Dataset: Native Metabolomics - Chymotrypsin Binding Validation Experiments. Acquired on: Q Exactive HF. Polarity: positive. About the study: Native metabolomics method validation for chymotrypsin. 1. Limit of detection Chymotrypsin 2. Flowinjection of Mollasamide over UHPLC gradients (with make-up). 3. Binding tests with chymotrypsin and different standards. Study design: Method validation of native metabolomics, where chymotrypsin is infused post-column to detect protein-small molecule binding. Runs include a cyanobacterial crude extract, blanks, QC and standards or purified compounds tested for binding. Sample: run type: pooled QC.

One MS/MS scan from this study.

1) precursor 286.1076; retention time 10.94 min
54.9405[3]
107.0362[3]
140.1701[4]
206.8883[6]
221.9583[7]
221.9800[5]
224.8985[9]
252.8928[4]
268.0969[100] = C16H14NO3+
286.1081[28] = C16H16NO4+ precursor
Call: C16H16NO4+; most likely C16H15NO4 as [M+H]+. No structure assigned.
Structure candidates for C16H15NO4 [M+H]+, most likely first: Coumarin 343, O=C(O)c1cc2cc3c4c(c2oc1=O)CCCN4CCC3, p=49%; none of these, p=51%
